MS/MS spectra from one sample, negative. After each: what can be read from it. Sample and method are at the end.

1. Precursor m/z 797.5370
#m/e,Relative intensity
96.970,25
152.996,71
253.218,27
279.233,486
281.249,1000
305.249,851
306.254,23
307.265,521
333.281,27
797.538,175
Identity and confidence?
PG 38:4, C44H79O10P, [M-H]-; phosphatidylglycerol (or its isomer BMP) by its class-specific fragments. Only the total of carbons and double bonds is known.
Assigned peaks: 152.996: C3H6O5P-; 279.233: C18H31O2-; 281.249: C18H33O2-; 305.249: C20H33O2-; 307.265: C20H35O2-; 797.538: C44H78O10P- (precursor)

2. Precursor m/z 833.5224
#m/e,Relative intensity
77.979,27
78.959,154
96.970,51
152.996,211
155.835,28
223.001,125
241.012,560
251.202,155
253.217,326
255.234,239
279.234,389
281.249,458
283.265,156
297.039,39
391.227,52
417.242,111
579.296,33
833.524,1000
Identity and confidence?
Lipid: PI 34:2 (C43H79O13P, [M-H]-). Only the total of carbons and double bonds is known.
Assigned peaks: 78.959: O3P-; 96.970: H2O4P-; 152.996: C3H6O5P-; 223.001: C6H8O7P-; 241.012: C6H10O8P-; 251.202: C16H27O2-; 253.217: C16H29O2-; 255.234: C16H31O2-; 279.234: C18H31O2-; 281.249: C18H33O2-; 283.265: C18H35O2-; 297.039: C9H14O9P-; 417.242: C21H38O6P-; 579.296: C27H48O11P-; 833.524: C43H78O13P- (precursor)

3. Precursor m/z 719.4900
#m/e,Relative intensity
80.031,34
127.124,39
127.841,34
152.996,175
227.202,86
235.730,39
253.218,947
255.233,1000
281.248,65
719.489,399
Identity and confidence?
PG 16:0_16:1, C38H73O10P, [M-H]-; phosphatidylglycerol (or its isomer BMP) by its class-specific fragments. Double-bond positions are not determined.
Assigned peaks: 152.996: C3H6O5P-; 227.202: C14H27O2-; 253.218: C16H29O2-; 255.233: C16H31O2-; 281.248: C18H33O2-; 719.489: C38H72O10P- (precursor)

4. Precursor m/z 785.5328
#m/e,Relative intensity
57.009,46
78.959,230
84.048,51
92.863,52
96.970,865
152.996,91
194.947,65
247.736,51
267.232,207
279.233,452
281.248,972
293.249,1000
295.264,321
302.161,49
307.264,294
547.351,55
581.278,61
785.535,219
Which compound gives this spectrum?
Unassigned.

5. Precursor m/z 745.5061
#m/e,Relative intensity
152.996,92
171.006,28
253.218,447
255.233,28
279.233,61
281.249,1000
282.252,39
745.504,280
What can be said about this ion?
Head-group and chain ions give phosphatidylglycerol (or its isomer BMP): PG 16:1_18:1, C40H75O10P, [M-H]-. Chain lengths come from the fragments; sn-positions and double-bond positions are open.
Assigned peaks: 152.996: C3H6O5P-; 253.218: C16H29O2-; 279.233: C18H31O2-; 281.249: C18H33O2-; 745.504: C40H74O10P- (precursor)

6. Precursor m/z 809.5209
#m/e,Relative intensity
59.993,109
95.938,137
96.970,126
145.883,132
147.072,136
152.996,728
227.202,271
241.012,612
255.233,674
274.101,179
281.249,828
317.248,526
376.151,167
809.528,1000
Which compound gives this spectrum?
Lipid: PI 16:0_16:0 (C41H79O13P, [M-H]-). Branching and the place of the chain on the backbone are not determined.
Assigned peaks: 96.970: H2O4P-; 152.996: C3H6O5P-; 227.202: C14H27O2-; 241.012: C6H10O8P-; 255.233: C16H31O2-; 274.101: C19H14O2-•; 281.249: C18H33O2-; 317.248: C21H33O2-; 809.528: C41H78O13P- (precursor)

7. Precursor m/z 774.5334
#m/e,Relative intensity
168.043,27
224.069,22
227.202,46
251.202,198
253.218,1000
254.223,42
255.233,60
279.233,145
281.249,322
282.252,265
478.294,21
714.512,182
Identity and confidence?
Head-group and chain ions give phosphatidylcholine: PC 16:1_16:1, C40H76NO8P, [M+HCOO]-. Chain lengths come from the fragments; sn-positions and double-bond positions are open.
Assigned peaks: 227.202: C14H27O2-; 251.202: C16H27O2-; 253.218: C16H29O2-; 255.233: C16H31O2-; 279.233: C18H31O2-; 281.249: C18H33O2-

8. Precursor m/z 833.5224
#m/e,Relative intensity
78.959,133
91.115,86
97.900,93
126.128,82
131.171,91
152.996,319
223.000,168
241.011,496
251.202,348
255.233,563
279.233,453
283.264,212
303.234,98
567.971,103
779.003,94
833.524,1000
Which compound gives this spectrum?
Fragments are those of a phosphatidylinositol. Mass fits PI 34:2, C43H79O13P, as [M-H]-.
Assigned peaks: 78.959: O3P-; 152.996: C3H6O5P-; 241.011: C6H10O8P-; 251.202: C16H27O2-; 255.233: C16H31O2-; 279.233: C18H31O2-; 283.264: C18H35O2-; 303.234: C20H31O2-; 833.524: C43H78O13P- (precursor)

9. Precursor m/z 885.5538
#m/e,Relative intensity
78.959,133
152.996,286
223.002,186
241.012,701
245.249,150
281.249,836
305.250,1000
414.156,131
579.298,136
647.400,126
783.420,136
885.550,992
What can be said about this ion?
PI 18:1_20:3, C47H83O13P, [M-H]-; phosphatidylinositol by its class-specific fragments. Chain lengths come from the fragments; sn-positions and double-bond positions are open.
Assigned peaks: 78.959: O3P-; 152.996: C3H6O5P-; 223.002: C6H8O7P-; 241.012: C6H10O8P-; 245.249: C15H33O2-; 281.249: C18H33O2-; 305.250: C20H33O2-; 885.550: C47H82O13P- (precursor)

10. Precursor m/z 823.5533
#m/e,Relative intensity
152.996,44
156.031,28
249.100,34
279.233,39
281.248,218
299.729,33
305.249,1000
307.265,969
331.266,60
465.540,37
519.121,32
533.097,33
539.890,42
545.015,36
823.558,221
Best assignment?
Fragments are those of a phosphatidylglycerol (or its isomer BMP). Mass fits PG 20:2_20:3, C46H81O10P, as [M-H]-.
Assigned peaks: 152.996: C3H6O5P-; 281.248: C18H33O2-; 305.249: C20H33O2-; 307.265: C20H35O2-; 331.266: C22H35O2-; 823.558: C46H80O10P- (precursor)

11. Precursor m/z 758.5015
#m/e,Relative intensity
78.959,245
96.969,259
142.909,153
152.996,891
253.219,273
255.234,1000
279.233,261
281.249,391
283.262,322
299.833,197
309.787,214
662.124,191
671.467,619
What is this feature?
Lipid: PS 34:2 (C40H74NO10P, [M-H]-).
Assigned peaks: 78.959: O3P-; 96.969: H2O4P-; 152.996: C3H6O5P-; 255.234: C16H31O2-; 279.233: C18H31O2-; 281.249: C18H33O2-; 671.467: C37H68O8P- (loss of C3H5NO2)

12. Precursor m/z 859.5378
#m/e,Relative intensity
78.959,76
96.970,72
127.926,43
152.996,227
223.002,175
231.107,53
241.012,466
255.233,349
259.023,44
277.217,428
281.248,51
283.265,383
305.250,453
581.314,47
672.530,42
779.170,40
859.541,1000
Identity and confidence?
[M-H]- of PI 36:3, C45H81O13P (rule-based lipid annotation). Only the total of carbons and double bonds is known.
Assigned peaks: 78.959: O3P-; 96.970: H2O4P-; 152.996: C3H6O5P-; 223.002: C6H8O7P-; 241.012: C6H10O8P-; 255.233: C16H31O2-; 259.023: C6H12O9P-; 277.217: C18H29O2-; 281.248: C18H33O2-; 283.265: C18H35O2-; 305.250: C20H33O2-; 859.541: C45H80O13P- (precursor)

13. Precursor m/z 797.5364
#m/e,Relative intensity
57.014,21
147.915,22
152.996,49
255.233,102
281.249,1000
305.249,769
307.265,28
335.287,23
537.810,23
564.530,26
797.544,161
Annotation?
phosphatidylglycerol (or its isomer BMP); PG 18:1_20:3; C44H79O10P; [M-H]-.
Assigned peaks: 152.996: C3H6O5P-; 255.233: C16H31O2-; 281.249: C18H33O2-; 305.249: C20H33O2-; 797.544: C44H78O10P- (precursor)

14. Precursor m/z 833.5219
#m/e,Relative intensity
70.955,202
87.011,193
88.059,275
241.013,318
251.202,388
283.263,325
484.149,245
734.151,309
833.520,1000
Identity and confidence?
Level 3: PI 16:2_18:0 | C43H79O13P | [M-H]-.
Assigned peaks: 241.013: C6H10O8P-; 251.202: C16H27O2-; 833.520: C43H78O13P- (precursor)

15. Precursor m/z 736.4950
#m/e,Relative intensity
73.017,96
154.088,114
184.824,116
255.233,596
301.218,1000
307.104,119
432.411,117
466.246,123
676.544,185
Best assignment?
Likely formula C41H72NO8P ([M-H]-, ion C41H71NO8P-). Class: Glycerophospholipids. Confidence 0.98.
Assigned peaks: 154.088: C8H12NO2-; 255.233: C16H31O2-; 301.218: C20H29O2-

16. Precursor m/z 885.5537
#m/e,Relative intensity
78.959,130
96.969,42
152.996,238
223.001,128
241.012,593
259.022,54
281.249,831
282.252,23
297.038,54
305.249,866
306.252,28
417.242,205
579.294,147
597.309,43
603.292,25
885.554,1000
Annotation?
phosphatidylinositol; PI 18:1_20:3; C47H83O13P; [M-H]-.
Assigned peaks: 78.959: O3P-; 96.969: H2O4P-; 152.996: C3H6O5P-; 223.001: C6H8O7P-; 241.012: C6H10O8P-; 259.022: C6H12O9P-; 281.249: C18H33O2-; 297.038: C9H14O9P-; 305.249: C20H33O2-; 417.242: C21H38O6P-; 579.294: C27H48O11P-; 885.554: C47H82O13P- (precursor)

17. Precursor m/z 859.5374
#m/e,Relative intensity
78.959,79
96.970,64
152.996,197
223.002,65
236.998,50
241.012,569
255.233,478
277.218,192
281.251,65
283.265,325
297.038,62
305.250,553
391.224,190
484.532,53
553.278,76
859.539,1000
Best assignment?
[M-H]- of PI 36:3, C45H81O13P (rule-based lipid annotation). Sum composition; the individual chains are not resolved.
Assigned peaks: 78.959: O3P-; 96.970: H2O4P-; 152.996: C3H6O5P-; 223.002: C6H8O7P-; 241.012: C6H10O8P-; 255.233: C16H31O2-; 277.218: C18H29O2-; 283.265: C18H35O2-; 297.038: C9H14O9P-; 305.250: C20H33O2-; 553.278: C25H46O11P-; 859.539: C45H80O13P- (precursor)

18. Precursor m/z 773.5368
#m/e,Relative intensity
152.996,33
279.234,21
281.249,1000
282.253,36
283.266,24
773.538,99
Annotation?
phosphatidylglycerol (or its isomer BMP); PG 18:1_18:1; C42H79O10P; [M-H]-.
Assigned peaks: 281.249: C18H33O2-; 773.538: C42H78O10P- (precursor)

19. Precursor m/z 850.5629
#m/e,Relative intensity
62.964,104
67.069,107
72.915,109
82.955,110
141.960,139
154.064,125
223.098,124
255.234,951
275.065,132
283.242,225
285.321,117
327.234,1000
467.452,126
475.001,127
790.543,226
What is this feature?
Lipid: PC 16:0_22:6 (C46H80NO8P, [M+HCOO]-). Chain lengths come from the fragments; sn-positions and double-bond positions are open.
Assigned peaks: 154.064: C4H13NO3P-; 223.098: C12H15O4-; 255.234: C16H31O2-; 283.242: C21H31-; 327.234: C22H31O2-; 467.452: C33H57N-•; 790.543: C45H77NO8P- (loss of C2H4O2)

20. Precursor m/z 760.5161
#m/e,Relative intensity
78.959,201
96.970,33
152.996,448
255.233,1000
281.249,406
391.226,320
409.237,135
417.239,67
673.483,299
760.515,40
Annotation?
[M-H]- of PS 16:0_18:1, C40H76NO10P (rule-based lipid annotation). Chain lengths come from the fragments; sn-positions and double-bond positions are open.
Assigned peaks: 78.959: O3P-; 152.996: C3H6O5P-; 255.233: C16H31O2-; 281.249: C18H33O2-; 391.226: C19H36O6P-; 409.237: C19H38O7P-; 673.483: C37H70O8P- (loss of C3H5NO2); 760.515: C40H75NO10P- (precursor)

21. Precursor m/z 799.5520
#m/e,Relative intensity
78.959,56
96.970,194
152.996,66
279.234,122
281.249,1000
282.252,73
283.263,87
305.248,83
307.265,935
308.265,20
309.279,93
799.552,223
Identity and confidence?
PG 18:1_20:2, C44H81O10P, [M-H]-; phosphatidylglycerol (or its isomer BMP) by its class-specific fragments. Double-bond positions are not determined.
Assigned peaks: 78.959: O3P-; 96.970: H2O4P-; 152.996: C3H6O5P-; 279.234: C18H31O2-; 281.249: C18H33O2-; 305.248: C20H33O2-; 307.265: C20H35O2-; 309.279: C20H37O2-; 799.552: C44H80O10P- (precursor)

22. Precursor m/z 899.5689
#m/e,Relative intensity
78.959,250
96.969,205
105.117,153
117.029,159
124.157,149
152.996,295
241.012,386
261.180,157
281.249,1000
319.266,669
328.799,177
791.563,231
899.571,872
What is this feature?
Level 3: PI 18:1_21:3 | C48H85O13P | [M-H]-.
Assigned peaks: 78.959: O3P-; 96.969: H2O4P-; 152.996: C3H6O5P-; 241.012: C6H10O8P-; 281.249: C18H33O2-; 319.266: C21H35O2-; 791.563: C46H80O8P- (loss of C2H4O5); 899.571: C48H84O13P- (precursor)

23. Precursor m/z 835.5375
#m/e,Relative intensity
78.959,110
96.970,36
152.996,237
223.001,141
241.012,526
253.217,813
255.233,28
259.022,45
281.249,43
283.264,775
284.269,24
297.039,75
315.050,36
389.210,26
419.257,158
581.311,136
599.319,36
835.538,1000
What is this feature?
Head-group and chain ions give phosphatidylinositol: PI 16:1_18:0, C43H81O13P, [M-H]-.
Assigned peaks: 78.959: O3P-; 96.970: H2O4P-; 152.996: C3H6O5P-; 223.001: C6H8O7P-; 241.012: C6H10O8P-; 253.217: C16H29O2-; 259.022: C6H12O9P-; 281.249: C18H33O2-; 283.264: C18H35O2-; 297.039: C9H14O9P-; 315.050: C9H16O10P-; 419.257: C21H40O6P-; 581.311: C27H50O11P-; 599.319: C27H52O12P-; 835.538: C43H80O13P- (precursor)

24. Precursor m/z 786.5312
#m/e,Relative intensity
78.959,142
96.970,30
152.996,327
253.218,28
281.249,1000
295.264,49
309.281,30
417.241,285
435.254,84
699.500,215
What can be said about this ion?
PS 18:1_18:1, C42H78NO10P, [M-H]-; phosphatidylserine by its class-specific fragments. Chain lengths come from the fragments; sn-positions and double-bond positions are open.
Assigned peaks: 78.959: O3P-; 152.996: C3H6O5P-; 281.249: C18H33O2-; 295.264: C19H35O2-; 417.241: C21H38O6P-

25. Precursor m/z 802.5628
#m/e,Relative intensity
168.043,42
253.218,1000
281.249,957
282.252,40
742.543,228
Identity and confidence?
Level 3: PC 16:1_18:1 | C42H80NO8P | [M+HCOO]-. Double-bond positions are not determined.
Assigned peaks: 168.043: C4H11NO4P-; 253.218: C16H29O2-; 281.249: C18H33O2-

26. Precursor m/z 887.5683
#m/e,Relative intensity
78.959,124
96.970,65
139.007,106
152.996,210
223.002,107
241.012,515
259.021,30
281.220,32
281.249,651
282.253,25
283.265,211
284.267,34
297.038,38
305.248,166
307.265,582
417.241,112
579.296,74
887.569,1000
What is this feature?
Fragments are those of a phosphatidylinositol. Mass fits PI 18:1_20:2, C47H85O13P, as [M-H]-.
Assigned peaks: 78.959: O3P-; 96.970: H2O4P-; 152.996: C3H6O5P-; 223.002: C6H8O7P-; 241.012: C6H10O8P-; 281.249: C18H33O2-; 283.265: C18H35O2-; 297.038: C9H14O9P-; 305.248: C20H33O2-; 307.265: C20H35O2-; 417.241: C21H38O6P-; 579.296: C27H48O11P-; 887.569: C47H84O13P- (precursor)

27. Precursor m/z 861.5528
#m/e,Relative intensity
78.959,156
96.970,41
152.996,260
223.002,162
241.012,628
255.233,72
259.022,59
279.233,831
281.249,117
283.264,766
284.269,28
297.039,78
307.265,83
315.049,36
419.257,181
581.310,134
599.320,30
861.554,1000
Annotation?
Lipid: PI 18:0_18:2 (C45H83O13P, [M-H]-). Chain lengths come from the fragments; sn-positions and double-bond positions are open.
Assigned peaks: 78.959: O3P-; 96.970: H2O4P-; 152.996: C3H6O5P-; 223.002: C6H8O7P-; 241.012: C6H10O8P-; 255.233: C16H31O2-; 259.022: C6H12O9P-; 279.233: C18H31O2-; 281.249: C18H33O2-; 283.264: C18H35O2-; 297.039: C9H14O9P-; 307.265: C20H35O2-; 315.049: C9H16O10P-; 419.257: C21H40O6P-; 581.310: C27H50O11P-; 861.554: C45H82O13P- (precursor)

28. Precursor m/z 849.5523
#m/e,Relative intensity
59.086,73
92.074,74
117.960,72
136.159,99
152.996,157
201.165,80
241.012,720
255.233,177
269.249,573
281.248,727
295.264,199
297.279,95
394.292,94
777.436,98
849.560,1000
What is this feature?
[M-H]- of PI 17:0_18:1, C44H83O13P (rule-based lipid annotation).
Assigned peaks: 152.996: C3H6O5P-; 201.165: C15H21-; 241.012: C6H10O8P-; 255.233: C16H31O2-; 269.249: C17H33O2-; 281.248: C18H33O2-; 295.264: C19H35O2-; 297.279: C19H37O2-; 849.560: C44H82O13P- (precursor)

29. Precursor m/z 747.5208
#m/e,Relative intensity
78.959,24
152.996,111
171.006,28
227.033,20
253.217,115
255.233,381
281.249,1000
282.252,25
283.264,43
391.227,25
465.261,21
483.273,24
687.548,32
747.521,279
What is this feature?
Head-group and chain ions give phosphatidylglycerol (or its isomer BMP): PG 16:0_18:1, C40H77O10P, [M-H]-.
Assigned peaks: 152.996: C3H6O5P-; 253.217: C16H29O2-; 255.233: C16H31O2-; 281.249: C18H33O2-; 283.264: C18H35O2-; 747.521: C40H76O10P- (precursor)

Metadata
Organism or sample type: Homo sapiens
Mass spectrometer: Thermo Q Exactive Orbitrap
Preparation in this study: Single-phase butanol-methanol (1:1) extraction from cell plates with Splash Lipidomix internal standard; CSH C18 reversed-phase UPLC, Q Exactive Orbitrap, positive and negative ESI.
Run details: material: LNCaP AI cells; extract: butanol-methanol (1:1); method: negative polarity, reversed-phase C18; strain: LNCaP AI; chromatography: Reversed phase; Acquity CSH C18 (100 x 2.1mm, 1.7um)
Data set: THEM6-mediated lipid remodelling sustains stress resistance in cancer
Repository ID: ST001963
